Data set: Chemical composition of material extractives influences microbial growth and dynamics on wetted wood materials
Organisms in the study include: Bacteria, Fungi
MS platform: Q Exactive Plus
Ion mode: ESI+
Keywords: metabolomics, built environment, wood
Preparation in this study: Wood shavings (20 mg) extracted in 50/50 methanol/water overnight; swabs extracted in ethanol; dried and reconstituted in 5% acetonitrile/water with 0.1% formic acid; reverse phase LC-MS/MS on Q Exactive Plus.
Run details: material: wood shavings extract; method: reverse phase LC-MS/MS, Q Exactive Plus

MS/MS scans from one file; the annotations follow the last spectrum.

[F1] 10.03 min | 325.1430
137.0595   100 <C8H9O2+ (C12H12O2 lost)>, 107.0490   56 <C7H7O+>, 121.0649   51 <C8H9O+>, 219.1016   36 <C13H15O3+ (C7H6O lost)>, 175.0752   34 <C11H11O2+ (C9H10O2 lost)>, 163.0753   16 <C10H11O2+ (C10H10O2 lost)>, 131.0490   9 <C9H7O+ (C11H14O3 lost)>, 81.0700   7 <C6H9+>, 149.0604   6 <C9H9O2+ (C11H12O2 lost)>, 161.0596   5 <C10H9O2+ (C10H12O2 lost)>
[F2] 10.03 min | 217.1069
155.0700   100 <C8H11O3+ (C2H6O2 lost)>, 173.0806   89 <C8H13O4+ (C2H4O lost)>, 217.1065   68 <precursor>, 111.0439   58 <C6H7O2+ (C4H10O3 lost)>, 83.0490   42 <C5H7O+ (C5H10O4 lost)>, 119.0854   20 <C9H11+ (CH6O5 lost)>, 135.1163   16, 160.0514   15, 199.0754   13, 69.0697   13 <C5H9+ (C5H8O5 lost)>
[F3] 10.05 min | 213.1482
81.0698   100 <C6H9+ (C6H12O3 lost)>, 93.0699   66 <C7H9+ (C5H12O3 lost)>, 67.0542   56 <C5H7+ (C7H14O3 lost)>, 95.0854   55 <C7H11+ (C5H10O3 lost)>, 149.1321   48 <C11H17+ (CH2O2 + H2O lost)>, 154.0624   44, 135.1166   43 <C10H15+ (C2H6O3 lost)>, 107.0855   40 <C8H11+ (C4H10O3 lost)>, 167.0704   40, 79.0540   36 <C6H7+ (C6H14O3 lost)>
[F4] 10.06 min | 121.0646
121.0646   100 <precursor>, 93.0698   64 <C7H9+ (CO lost)>, 91.0541   38 <C7H7+ (CH2O lost)>, 103.0540   35 <C8H7+ (H2O lost)>, 95.0491   17 <C6H7O+ (C2H2 lost)>, 77.0383   9 <C6H5+ (C2H4O lost)>, 105.0699   4, 92.0573   3, 79.0539   3 <C6H7+ (C2H2O lost)>, 94.0732   3
[F5] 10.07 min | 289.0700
163.0384   100 <C9H7O3+ (C6H6O3 lost)>, 153.0179   87 <C7H5O4+ (C8H8O2 lost)>, 289.0699   74 <precursor>, 121.0644   34, 98.9841   8, 139.0390   7 <C7H7O3+ (C8H6O3 lost)>, 133.0653   6, 137.0592   6, 271.0971   6, 121.1012   6
[F6] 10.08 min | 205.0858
149.0231   100 <C8H5O3+ (C4H8 lost)>, 205.0858   28 <precursor>, 145.0643   27 <C10H9O+ (C2H4O2 lost)>, 123.1166   24, 135.1163   22, 137.0596   20 <C8H9O2+ (C4H4O lost)>, 57.0699   19 <C4H9+ (C8H4O3 lost)>, 87.0439   16 <C4H7O2+ (C8H6O lost)>, 105.0695   16 <C8H9+ (C4H4O3 lost)>, 173.0595   10 <C11H9O2+ (CH4O lost)>
[F7] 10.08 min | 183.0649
95.0490   100 <C6H7O+ (C3H4O3 lost)>, 123.0439   68 <C7H7O2+ (C2H4O2 lost)>, 113.9636   36, 140.0467   33 <C7H8O3+•>, 155.0701   32 <C8H11O3+ (CO lost)>, 77.0385   17 <C6H5+ (C3H6O4 lost)>, 98.9840   16, 95.0855   12 <C7H11+ (C2O4 lost)>, 183.0655   12 <precursor>, 141.9586   10
[F8] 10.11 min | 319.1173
188.0829   100 <C12H12O2+•>, 213.0908   53 <C14H13O2+ (C3H6O4 lost)>, 121.0647   26 <C8H9O+ (C9H10O5 lost)>, 227.0700   25 <C14H11O3+ (C3H8O3 lost)>, 184.0755   22, 202.0624   17 <C12H10O3+•>, 201.0901   16 <C13H13O2+ (C4H6O4 lost)>, 199.0753   15 <C13H11O2+ (C4H8O4 lost)>, 195.0291   11 <C9H7O5+ (C8H12O lost)>, 259.0971   11 <C15H15O4+ (C2H4O2 lost)>
[F9] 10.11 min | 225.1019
132.0444   100 <C8H6NO+ (C6H7N lost)>, 225.1023   51 <precursor>, 106.0651   21 <C7H8N+ (C7H5NO lost)>, 73.0647   17, 150.0265   14, 113.9636   14, 141.9584   13, 99.9691   12, 143.9588   11, 123.1167   10
[F10] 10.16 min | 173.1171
109.1010   100 <C8H13+ (CH2O2 + H2O lost)>, 67.0542   66 <C5H7+ (C4H10O3 lost)>, 132.0035   16, 155.0852   14, 155.1066   11 <C9H15O2+ (H2O lost)>, 59.0493   6 <C3H7O+ (C6H10O2 lost)>, 110.1040   6, 133.0647   6, 119.0854   5 <C9H11+ (3 H2O lost)>, 95.0855   5 <C7H11+ (C2H6O3 lost)>
[F11] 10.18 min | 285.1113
121.0646   100 <C8H9O+ (C9H8O3 lost)>, 253.0852   99 <C16H13O3+ (CH4O lost)>, 225.0915   34 <C15H13O2+ (C2H4O2 lost)>, 285.1091   19 <precursor>, 131.0491   17 <C9H7O+ (C8H10O3 lost)>, 186.2213   16, 99.0440   14 <C5H7O2+ (C12H10O2 lost)>, 221.0583   13, 191.0710   13, 167.0700   11 <C9H11O3+ (C8H6O lost)>
[F12] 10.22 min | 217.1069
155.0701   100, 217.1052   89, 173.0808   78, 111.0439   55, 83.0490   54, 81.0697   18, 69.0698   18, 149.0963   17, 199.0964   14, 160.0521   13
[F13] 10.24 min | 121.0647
121.0647   100 <precursor>, 93.0698   45 <C7H9+ (CO lost)>, 103.0541   29 <C8H7+ (H2O lost)>, 91.0542   25 <C7H7+ (CH2O lost)>, 77.0386   11 <C6H5+ (C2H4O lost)>, 95.0489   9 <C6H7O+ (C2H2 lost)>, 94.0730   3, 79.0538   3 <C6H7+ (C2H2O lost)>, 92.0573   2
[F14] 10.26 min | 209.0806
177.0544   100 <C10H9O3+ (CH4O lost)>, 191.0700   67 <C11H11O3+ (H2O lost)>, 209.0806   58 <precursor>, 149.0596   56 <C9H9O2+ (C2H4O2 lost)>, 145.0282   45 <C9H5O2+ (C2H8O2 lost)>, 121.0647   36 <C8H9O+ (C3H4O3 lost)>, 55.0181   31 <C3H3O+ (C8H10O3 lost)>, 131.0491   26 <C9H7O+ (C2H6O3 lost)>, 103.0541   22 <C8H7+ (C3H6O4 lost)>, 84.9596   18
[F15] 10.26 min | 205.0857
149.0232   100 <C8H5O3+ (C4H8 lost)>, 123.1165   31, 205.0854   28 <precursor>, 135.1168   25, 149.1325   22, 145.0649   20 <C10H9O+ (C2H4O2 lost)>, 95.0855   17, 109.1012   15, 137.0598   9 <C8H9O2+ (C4H4O lost)>, 113.9637   8
[F16] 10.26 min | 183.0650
95.0491   100 <C6H7O+ (C3H4O3 lost)>, 123.0440   72 <C7H7O2+ (C2H4O2 lost)>, 113.9637   53, 155.0703   36 <C8H11O3+ (CO lost)>, 140.0468   31 <C7H8O3+•>, 98.9840   17, 77.0385   16 <C6H5+ (C3H6O4 lost)>, 97.9687   15, 141.9588   14, 183.0650   11 <precursor>
[F17] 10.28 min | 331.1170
137.0596   100 <C8H9O2+ (C10H10O4 lost)>, 181.0493   35 <C9H9O4+ (C9H10O2 lost)>, 151.0390   20 <C8H7O3+ (C10H12O3 lost)>, 153.0545   20 <C8H9O3+ (C10H10O3 lost)>, 207.0652   16 <C11H11O4+ (C7H8O2 lost)>, 180.0652   13, 121.0649   11 <C8H9O+>, 91.0543   10 <C7H7+>, 161.0597   7 <C10H9O2+ (C8H10O4 lost)>, 98.9840   5
[F18] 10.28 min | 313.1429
91.0541   100 <C7H7+>, 149.0232   48 <C8H5O3+ (C11H16O lost)>, 273.0753   12, 137.0597   7 <C8H9O2+ (C11H12O2 lost)>, 277.2165   5, 141.1272   5, 109.1009   5 <C8H13+>, 95.0852   4 <C7H11+>, 92.0572   4, 107.0488   4
[F19] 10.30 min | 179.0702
147.0438   100 <C9H7O2+ coumaroyl acylium>, 161.0595   58 <C10H9O2+ (H2O lost)>, 179.0700   54 <precursor>, 133.0646   21 <C9H9O+ (CH2O2 lost)>, 119.0490   20 <C8H7O+ (C2H4O2 lost)>, 105.0699   10 <C8H9+ (C2H2O3 lost)>, 55.0181   8 <C3H3O+ (C7H8O2 lost)>, 148.0473   8, 162.0634   6, 91.0542   5 <C7H7+ benzyl/tropylium>
[F20] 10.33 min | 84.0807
84.0805   100 <precursor>, 56.0496   84 <C3H6N+ (C2H4 lost)>, 53.0021   51

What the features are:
F1 (325.1430): The ion is C20H21O4+.
F2 (217.1069): The ion is C10H17O5+. (p = 0.93)
F3 (213.1482): The ion is C12H21O3+.
F4 (121.0646): The ion is C8H9O+. Possibly formed in the source.
F5 (289.0700): [M+H]+ of C15H12O6. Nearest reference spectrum Eriodictyol, O=C1CC(c2ccc(O)c(O)c2)Oc2cc(O)cc(O)c21; the fit is partial, so an isomer is as likely. Alternative with the same formula: O=C1c2cc(O)cc(O)c2OCC1c1ccc(O)c(O)c1. Compound class: Phenylpropanoids and polyketides / Flavonoids.
F6 (205.0858): The ion is C12H13O3+. (p = 0.97)
F7 (183.0649): Likely formula C9H10O4 ([M+H]+, ion C9H11O4+).
Candidates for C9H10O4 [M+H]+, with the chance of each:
  Syringaldehyde, COc1cc(C=O)cc(OC)c1O (0.32)
  other (0.68)
F8 (319.1173): Likely formula C17H18O6 ([M+H]+, ion C17H19O6+). (p = 0.90)
F9 (225.1019): The ion is C14H13N2O+.
F10 (173.1171): The ion is C9H17O3+. (p = 1.00)
F11 (285.1113): The ion is C17H17O4+. (p = 0.96)
F12 (217.1069): No confident match or formula.
F13 (121.0647): The ion is C8H9O+. Possibly formed in the source.
F14 (209.0806): C11H12O4, [M+H]+: Sinapaldehyde or an isomer (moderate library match). c1(C=CC=O)cc(OC)c(O)c(OC)c1
F15 (205.0857): The ion is C12H13O3+.
Candidates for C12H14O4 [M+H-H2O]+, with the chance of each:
  Monobutyl phthalate, CCCCOC(=O)c1ccccc1C(=O)O (0.10)
  other (0.90)
F16 (183.0650): Likely formula C9H10O4 ([M+H]+, ion C9H11O4+). (p = 0.99).
Candidates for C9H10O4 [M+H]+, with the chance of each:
  Syringaldehyde, COc1cc(C=O)cc(OC)c1O (0.32)
  other (0.68)
F17 (331.1170): Likely formula C18H18O6 ([M+H]+, ion C18H19O6+).
F18 (313.1429): Benzyl butyl phthalate, CCCCOC(=O)c1ccccc1C(=O)OCc1ccccc1 or a close isomer (C19H20O4, [M+H]+). Class: Benzene and substituted derivatives.
Candidates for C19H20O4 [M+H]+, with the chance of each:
  Benzyl butyl phthalate, CCCCOC(=O)c1ccccc1C(=O)OCc1ccccc1 (0.90)
  other (0.10)
F19 (179.0702): Putatively Coniferyl aldehyde (C10H10O3, [M+H]+): COc1cc(C=CC=O)ccc1O. (Phenols)
F20 (84.0807): The ion is C5H10N+. (p = 1.00).
Candidates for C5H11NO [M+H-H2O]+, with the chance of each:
  Isovaleramide, CC(C)CC(N)=O (0.20)
  N-Butylformamide, CCCCNC=O (0.05)
  other (0.75)
